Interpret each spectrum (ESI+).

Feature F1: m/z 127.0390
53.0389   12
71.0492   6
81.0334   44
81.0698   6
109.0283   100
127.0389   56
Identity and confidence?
Ion formula C6H7O3+; adduct and structure open. Class: Phenols. Estimated probability 1.00. Retention time: 2.5 min.
Peak formulas, by exact mass: 127.0389 C6H7O3+ (precursor); 109.0283 C6H5O2+ loss of H2O; 81.0334 C5H5O+ loss of CH2O2; 71.0492 C4H7O+ loss of C2O2; 53.0389 C4H5+ loss of C2H2O3

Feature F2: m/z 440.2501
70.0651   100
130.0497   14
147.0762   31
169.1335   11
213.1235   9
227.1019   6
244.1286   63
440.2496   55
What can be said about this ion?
Likely formula C20H33N5O6 ([M+H]+, ion C20H34N5O6+). Class: Polypeptides. Estimated probability 0.99. Retention time: 2.5 min.
Peak formulas, by exact mass: 440.2496 C20H34N5O6+ (precursor); 244.1286 C10H18N3O4+ loss of C10H16N2O2; 227.1019 C10H15N2O4+; 213.1235 C10H17N2O3+; 169.1335 C9H17N2O+; 147.0762 C5H11N2O3+; 130.0497 C5H8NO3+; 70.0651 C4H8N+
Structure candidates for C20H33N5O6 [M+H]+, most likely first: CC(C)C(NC(=O)C1CCCN1)C(=O)N1CCCC1C(=O)NC(CCC(N)=O)C(=O)O (in silico): 0.22; not listed: 0.78

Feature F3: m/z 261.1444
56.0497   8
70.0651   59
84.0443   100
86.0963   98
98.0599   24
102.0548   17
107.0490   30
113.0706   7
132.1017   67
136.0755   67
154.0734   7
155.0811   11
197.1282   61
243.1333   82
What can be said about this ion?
Likely formula C11H20N2O5 ([M+H]+, ion C11H21N2O5+). Class: Carboxylic acids and derivatives. Estimated probability 0.94. Retention time: 2.5 min.
Peak formulas, by exact mass: 243.1333 C11H19N2O4+ loss of H2O; 197.1282 C10H17N2O2+ loss of CH2O2 + H2O; 155.0811 C7H11N2O2+ loss of C4H10O3; 136.0755 C8H10NO+ loss of C3H11NO4; 132.1017 C6H14NO2+ loss of C5H7NO3; 113.0706 C5H9N2O+ loss of C6H12O4; 107.0490 C7H7O+ loss of C4H14N2O4; 102.0548 C4H8NO2+ loss of C7H13NO3; 98.0599 C5H8NO+ loss of C6H13NO4; 86.0963 C5H12N+ loss of C6H9NO5; 84.0443 C4H6NO+ loss of C7H15NO4; 70.0651 C4H8N+ loss of C7H13NO5; 56.0497 C3H6N+
Structure candidates for C11H20N2O5 [M+H]+, most likely first: Glu-Leu, CC(C)CC(NC(=O)C(N)CCC(=O)O)C(=O)O: 0.09; glutamylisoleucine, CCC(C)C(NC(=O)C(N)CCC(=O)O)C(=O)O: 0.09; not listed: 0.82

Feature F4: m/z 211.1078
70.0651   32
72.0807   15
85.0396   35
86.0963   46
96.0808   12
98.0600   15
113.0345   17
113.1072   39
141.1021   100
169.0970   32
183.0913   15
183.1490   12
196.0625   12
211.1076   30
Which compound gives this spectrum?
Ion formula C10H15N2O3+; adduct and structure open. Class: Carboxylic acids and derivatives. Estimated probability 0.99. Retention time: 2.5 min.
Peak formulas, by exact mass: 211.1076 C10H15N2O3+ (precursor); 169.0970 C8H13N2O2+ loss of C2H2O; 141.1021 C7H13N2O+ loss of C3H2O2; 113.1072 C6H13N2+ loss of C4H2O3; 113.0345 C4H5N2O2+ loss of C6H10O; 98.0600 C5H8NO+ loss of C5H7NO2; 96.0808 C6H10N+ loss of C4H5NO3; 86.0963 C5H12N+ loss of C5H3NO3; 85.0396 C3H5N2O+ loss of C7H10O2; 72.0807 C4H10N+ loss of C6H5NO3; 70.0651 C4H8N+ loss of C6H7NO3

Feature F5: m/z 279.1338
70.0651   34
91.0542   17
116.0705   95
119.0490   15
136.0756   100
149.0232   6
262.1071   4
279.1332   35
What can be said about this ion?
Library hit: tyrosyl-proline; C14H18N2O4; [M+H]+; c1(CC(N)C(=O)N2CCCC2C(=O)O)ccc(O)cc1. Compound class: Organic acids and derivatives / Carboxylic acids and derivatives. Retention time: 2.5 min.
Peak formulas, by exact mass: 279.1332 C14H19N2O4+ (precursor); 262.1071 C14H16NO4+ loss of NH3; 136.0756 C8H10NO+ tyrosine immonium; 119.0490 C8H7O+ loss of C6H12N2O3; 116.0705 C5H10NO2+ from *N1CCCC1C(=O)O; 91.0542 C7H7+ benzyl/tropylium; 70.0651 C4H8N+ pyrrolinium (proline/pyrrolidine immonium)

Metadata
Organism or sample type: Pseudomonas aeruginosa
Mass spectrometer: Q Exactive
Study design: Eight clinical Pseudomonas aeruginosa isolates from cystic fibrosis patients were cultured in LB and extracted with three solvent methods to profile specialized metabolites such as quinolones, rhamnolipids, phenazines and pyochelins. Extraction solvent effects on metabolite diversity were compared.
Medium: Lysogeny Broth (LB)
Health: cystic fibrosis clinical isolate
Material: culture
Strain: isolate VVP68
Extract: ethanol
Data set: P aeruginosa specialized metabolome
Tags: cystic fibrosis, pseudomonas
MassIVE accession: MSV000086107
